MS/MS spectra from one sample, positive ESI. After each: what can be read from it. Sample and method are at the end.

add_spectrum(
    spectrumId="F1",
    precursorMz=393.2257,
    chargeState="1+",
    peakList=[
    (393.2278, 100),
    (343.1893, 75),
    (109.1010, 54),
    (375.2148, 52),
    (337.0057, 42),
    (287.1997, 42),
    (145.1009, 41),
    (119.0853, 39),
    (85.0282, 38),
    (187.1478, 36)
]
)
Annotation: Ion formula probably C22H33O6+. Observed at 282 s.
Peaks: 85.0282: C4H5O2+; 109.1010: C8H13+; 119.0853: C9H11+; 145.1009: C11H13+; 187.1478: C14H19+; 287.1997: C19H27O2+ loss of C3H6O4; 343.1893: C21H27O4+ loss of CH6O2; 375.2148: C22H31O5+ loss of H2O; 393.2278: C22H33O6+ (precursor)

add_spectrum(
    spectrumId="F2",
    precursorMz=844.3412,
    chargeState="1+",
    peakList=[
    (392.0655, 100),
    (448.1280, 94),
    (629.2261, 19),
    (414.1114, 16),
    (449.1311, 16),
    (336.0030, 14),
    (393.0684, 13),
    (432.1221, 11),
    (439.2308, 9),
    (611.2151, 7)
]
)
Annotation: No confident match or formula. Observed at 283 s.

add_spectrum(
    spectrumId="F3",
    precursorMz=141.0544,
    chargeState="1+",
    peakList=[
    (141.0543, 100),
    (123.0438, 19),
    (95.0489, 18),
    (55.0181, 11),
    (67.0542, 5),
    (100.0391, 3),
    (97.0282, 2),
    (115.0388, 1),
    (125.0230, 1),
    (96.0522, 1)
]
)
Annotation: The ion is C7H9O3+. Observed at 283 s.
Peaks: 55.0181: C3H3O+ loss of C4H6O2; 67.0542: C5H7+ loss of C2H2O3; 95.0489: C6H7O+ loss of CH2O2; 97.0282: C5H5O2+ loss of C2H4O; 115.0388: C5H7O3+ loss of C2H2; 123.0438: C7H7O2+ loss of H2O; 125.0230: C6H5O3+ loss of CH4; 141.0543: C7H9O3+ (precursor)

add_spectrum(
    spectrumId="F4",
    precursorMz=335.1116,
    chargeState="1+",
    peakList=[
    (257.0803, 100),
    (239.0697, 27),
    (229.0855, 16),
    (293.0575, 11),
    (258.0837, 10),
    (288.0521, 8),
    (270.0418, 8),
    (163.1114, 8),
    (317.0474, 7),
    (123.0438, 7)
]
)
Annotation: Likely formula C17H18O7 ([M+H]+, ion C17H19O7+). Observed at 285 s.
Peaks: 123.0438: C7H7O2+; 163.1114: C11H15O+ loss of C6H4O6; 229.0855: C14H13O3+ loss of C3H6O4; 239.0697: C15H11O3+ loss of C2H8O4; 257.0803: C15H13O4+ loss of C2H6O3

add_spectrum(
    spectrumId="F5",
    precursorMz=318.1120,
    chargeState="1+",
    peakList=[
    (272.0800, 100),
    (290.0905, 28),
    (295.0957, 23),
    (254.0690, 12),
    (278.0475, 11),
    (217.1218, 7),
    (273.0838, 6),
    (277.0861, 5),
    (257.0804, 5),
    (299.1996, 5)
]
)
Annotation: Unassigned. Observed at 285 s.

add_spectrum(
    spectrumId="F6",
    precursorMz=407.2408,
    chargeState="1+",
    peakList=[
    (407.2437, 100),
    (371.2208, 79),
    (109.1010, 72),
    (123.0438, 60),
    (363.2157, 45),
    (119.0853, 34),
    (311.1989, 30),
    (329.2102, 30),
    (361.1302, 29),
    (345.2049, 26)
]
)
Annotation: Likely formula C23H34O6 ([M+H]+, ion C23H35O6+). Observed at 286 s.
Peaks: 109.1010: C8H13+; 119.0853: C9H11+; 123.0438: C7H7O2+; 311.1989: C21H27O2+ loss of C2H8O4; 329.2102: C21H29O3+ loss of C2H6O3; 345.2049: C21H29O4+ loss of C2H6O2; 363.2157: C21H31O5+ loss of C2H4O; 371.2208: C23H31O4+ loss of 2 H2O; 407.2437: C23H35O6+ (precursor)

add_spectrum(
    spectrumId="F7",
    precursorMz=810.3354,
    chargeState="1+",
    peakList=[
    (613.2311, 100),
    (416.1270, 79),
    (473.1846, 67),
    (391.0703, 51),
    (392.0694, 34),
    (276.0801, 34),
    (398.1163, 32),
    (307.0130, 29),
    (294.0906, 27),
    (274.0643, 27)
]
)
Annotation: Not annotated. Observed at 287 s.

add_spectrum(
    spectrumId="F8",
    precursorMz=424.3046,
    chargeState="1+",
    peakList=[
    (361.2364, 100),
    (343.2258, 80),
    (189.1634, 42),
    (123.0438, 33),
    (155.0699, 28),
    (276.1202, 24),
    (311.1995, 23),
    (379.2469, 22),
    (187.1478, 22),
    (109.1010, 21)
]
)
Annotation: Likely formula C24H38O5 ([M+NH4]+, ion C24H42NO5+). Observed at 287 s.
Peaks: 109.1010: C8H13+; 123.0438: C7H7O2+; 155.0699: C8H11O3+; 187.1478: C14H19+; 189.1634: C14H21+; 311.1995: C21H27O2+ loss of C3H15NO3; 343.2258: C22H31O3+ loss of C2H11NO2; 361.2364: C22H33O4+ loss of C2H9NO; 379.2469: C22H35O5+ loss of C2H7N

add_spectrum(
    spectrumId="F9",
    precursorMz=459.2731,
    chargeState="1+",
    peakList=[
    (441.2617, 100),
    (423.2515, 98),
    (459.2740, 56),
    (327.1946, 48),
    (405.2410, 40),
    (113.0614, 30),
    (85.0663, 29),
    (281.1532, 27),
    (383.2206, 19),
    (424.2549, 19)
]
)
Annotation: The ion is C27H39O6+. Observed at 288 s.
Peaks: 281.1532: C19H21O2+ loss of C8H18O4; 327.1946: C21H27O3+ loss of C6H12O3; 383.2206: C24H31O4+ loss of C3H8O2; 405.2410: C27H33O3+ loss of 3 H2O; 423.2515: C27H35O4+ loss of 2 H2O; 441.2617: C27H37O5+ loss of H2O; 459.2740: C27H39O6+ (precursor)

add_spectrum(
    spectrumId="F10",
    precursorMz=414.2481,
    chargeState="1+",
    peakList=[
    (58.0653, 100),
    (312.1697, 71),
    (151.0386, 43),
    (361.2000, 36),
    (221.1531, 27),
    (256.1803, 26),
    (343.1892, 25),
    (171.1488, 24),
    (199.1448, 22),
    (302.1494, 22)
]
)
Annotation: The ion is C21H36NO7+. Observed at 288 s.
Peaks: 151.0386: C8H7O3+; 221.1531: C14H21O2+ loss of C7H15NO5; 343.1892: C21H27O4+ loss of H9NO3; 361.2000: C21H29O5+ loss of 2 H2O + NH3

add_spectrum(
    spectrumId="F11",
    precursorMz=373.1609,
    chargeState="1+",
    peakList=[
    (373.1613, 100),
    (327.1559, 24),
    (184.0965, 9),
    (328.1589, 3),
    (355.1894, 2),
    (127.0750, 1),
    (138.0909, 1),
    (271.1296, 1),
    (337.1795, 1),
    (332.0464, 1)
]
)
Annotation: Likely formula C19H26O6 ([M+Na]+, ion C19H26NaO6+). Observed at 288 s.
Peaks: 127.0750: C7H11O2+; 327.1559: C18H24NaO4+ loss of CH2O2; 373.1613: C19H26NaO6+ (precursor)

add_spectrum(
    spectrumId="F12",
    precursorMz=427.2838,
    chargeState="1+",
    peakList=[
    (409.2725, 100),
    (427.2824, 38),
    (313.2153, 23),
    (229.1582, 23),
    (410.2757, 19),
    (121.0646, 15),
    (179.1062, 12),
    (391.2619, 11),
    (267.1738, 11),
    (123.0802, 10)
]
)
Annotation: The ion is C27H39O4+. Observed at 289 s.
Peaks: 121.0646: C8H9O+; 123.0802: C8H11O+; 179.1062: C11H15O2+; 229.1582: C16H21O+ loss of C11H18O3; 267.1738: C19H23O+ loss of C8H16O3; 313.2153: C21H29O2+ loss of C6H10O2; 391.2619: C27H35O2+ loss of 2 H2O; 409.2725: C27H37O3+ loss of H2O; 427.2824: C27H39O4+ (precursor)

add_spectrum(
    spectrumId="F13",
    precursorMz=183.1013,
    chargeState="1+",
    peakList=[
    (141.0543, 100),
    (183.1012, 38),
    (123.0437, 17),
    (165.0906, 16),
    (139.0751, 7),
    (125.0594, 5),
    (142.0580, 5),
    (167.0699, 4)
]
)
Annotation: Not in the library, but it fragments like 2-Methyl-5-(prop-1-en-2-yl)cyclohex-3-enone (C=C(C)C1C=CC(C)C(=O)C1) offset by +31.9898 = +O2. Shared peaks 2, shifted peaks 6. Formula C10H14O3, [M+H]+. Probably two more oxygens; the site is not known. Treat the relationship as a lead only. Observed at 289 s.
Peaks: 123.0437: C7H7O2+ loss of C3H8O; 125.0594: C7H9O2+ loss of C3H6O; 139.0751: C8H11O2+ loss of C2H4O; 141.0543: C7H9O3+ loss of C3H6; 165.0906: C10H13O2+ loss of H2O; 183.1012: C10H15O3+ (precursor)

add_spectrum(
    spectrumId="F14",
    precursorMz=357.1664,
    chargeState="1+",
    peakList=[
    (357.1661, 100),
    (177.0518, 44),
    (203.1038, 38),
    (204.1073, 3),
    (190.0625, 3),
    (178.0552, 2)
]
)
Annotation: Likely formula C19H26O5 ([M+Na]+, ion C19H26NaO5+). Observed at 289 s.
Peaks: 177.0518: C8H10NaO3+ loss of C11H16O2; 203.1038: C11H16NaO2+ loss of C8H10O3; 357.1661: C19H26NaO5+ (precursor)

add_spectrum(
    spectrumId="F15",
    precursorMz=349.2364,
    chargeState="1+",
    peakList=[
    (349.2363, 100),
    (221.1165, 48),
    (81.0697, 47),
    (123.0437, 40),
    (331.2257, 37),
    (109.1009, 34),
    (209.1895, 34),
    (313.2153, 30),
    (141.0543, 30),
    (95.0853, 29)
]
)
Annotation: The ion is C21H33O4+. Observed at 289 s.
Peaks: 81.0697: C6H9+; 95.0853: C7H11+; 109.1009: C8H13+; 123.0437: C7H7O2+; 141.0543: C7H9O3+; 209.1895: C14H25O+ loss of C7H8O3; 221.1165: C13H17O3+ loss of C8H16O; 313.2153: C21H29O2+ loss of 2 H2O; 331.2257: C21H31O3+ loss of H2O; 349.2363: C21H33O4+ (precursor)

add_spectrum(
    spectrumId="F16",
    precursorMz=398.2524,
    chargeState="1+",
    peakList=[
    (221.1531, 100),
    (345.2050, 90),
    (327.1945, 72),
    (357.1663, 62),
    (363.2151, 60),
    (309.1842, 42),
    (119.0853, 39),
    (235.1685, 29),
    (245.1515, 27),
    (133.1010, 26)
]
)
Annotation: Likely formula C21H32O6 ([M+NH4]+, ion C21H36NO6+). Observed at 290 s.
Peaks: 119.0853: C9H11+; 133.1010: C10H13+; 221.1531: C14H21O2+ loss of C7H15NO4; 235.1685: C15H23O2+ loss of C6H13NO4; 309.1842: C21H25O2+ loss of H11NO4; 327.1945: C21H27O3+ loss of H9NO3; 345.2050: C21H29O4+ loss of 2 H2O + NH3; 363.2151: C21H31O5+ loss of H2O + NH3

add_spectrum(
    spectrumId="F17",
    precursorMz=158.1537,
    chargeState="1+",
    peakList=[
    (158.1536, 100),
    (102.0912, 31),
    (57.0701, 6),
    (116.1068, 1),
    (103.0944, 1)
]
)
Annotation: Likely formula C9H19NO ([M+H]+, ion C9H20NO+). Observed at 290 s.
Peaks: 57.0701: C4H9+ loss of C5H11NO; 102.0912: C5H12NO+ loss of C4H8; 158.1536: C9H20NO+ (precursor)

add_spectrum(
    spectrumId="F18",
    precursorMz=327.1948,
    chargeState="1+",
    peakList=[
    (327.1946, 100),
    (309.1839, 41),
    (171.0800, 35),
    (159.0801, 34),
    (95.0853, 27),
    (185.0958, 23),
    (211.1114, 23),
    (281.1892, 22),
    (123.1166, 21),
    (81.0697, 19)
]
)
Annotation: The ion is C21H27O3+. Observed at 291 s.
Peaks: 81.0697: C6H9+; 95.0853: C7H11+; 123.1166: C9H15+; 159.0801: C11H11O+ loss of C10H16O2; 171.0800: C12H11O+ loss of C9H16O2; 185.0958: C13H13O+ loss of C8H14O2; 211.1114: C15H15O+ loss of C6H12O2; 281.1892: C20H25O+ loss of CH2O2; 309.1839: C21H25O2+ loss of H2O; 327.1946: C21H27O3+ (precursor)

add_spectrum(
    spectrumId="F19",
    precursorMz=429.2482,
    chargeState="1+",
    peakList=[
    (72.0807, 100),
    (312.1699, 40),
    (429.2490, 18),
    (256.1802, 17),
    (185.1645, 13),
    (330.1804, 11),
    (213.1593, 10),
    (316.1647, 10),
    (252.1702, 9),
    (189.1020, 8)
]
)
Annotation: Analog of Tentoxin (CC(C)CC1NC(=O)C(C)N(C)C(=O)CNC(=O)C(=Cc2ccccc2)N(C)C1=O); mass difference +14.0157, +CH2. 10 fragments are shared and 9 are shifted. So [M+H]+ of C23H32N4O4. The link is tentative. Observed at 291 s.
Peaks: 72.0807: C4H10N+; 185.1645: C10H21N2O+; 189.1020: C11H13N2O+; 213.1593: C11H21N2O2+; 252.1702: C13H22N3O2+ loss of C10H11NO2; 256.1802: C16H22N3+ loss of C7H11NO4; 312.1699: C18H22N3O2+ loss of C5H11NO2; 316.1647: C17H22N3O3+ loss of C6H11NO; 330.1804: C18H24N3O3+ loss of C5H9NO; 429.2490: C23H33N4O4+ (precursor)

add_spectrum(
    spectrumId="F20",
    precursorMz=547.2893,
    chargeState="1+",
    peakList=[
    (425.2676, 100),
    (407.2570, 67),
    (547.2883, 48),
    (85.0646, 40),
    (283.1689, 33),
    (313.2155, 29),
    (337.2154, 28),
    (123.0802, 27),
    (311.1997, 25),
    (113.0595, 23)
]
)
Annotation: Ion formula probably C30H43O9+. Observed at 291 s.
Peaks: 85.0646: C5H9O+; 113.0595: C6H9O2+; 123.0802: C8H11O+; 283.1689: C19H23O2+; 311.1997: C21H27O2+; 313.2155: C21H29O2+; 337.2154: C23H29O2+; 407.2570: C27H35O3+ loss of C3H8O6; 425.2676: C27H37O4+ loss of C3H6O5; 547.2883: C30H43O9+ (precursor)

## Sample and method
Organism: Alternaria
Instrument: Q Exactive
Preparation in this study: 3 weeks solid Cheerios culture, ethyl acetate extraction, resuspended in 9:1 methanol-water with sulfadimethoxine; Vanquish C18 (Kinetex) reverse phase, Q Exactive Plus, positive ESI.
Run details: time: 3 weeks; material: fungal culture extract; extract: ethyl acetate; method: C18 reverse phase, positive ESI, Q Exactive
Data set: Chemical and Genetic Fungal Diversity
MassIVE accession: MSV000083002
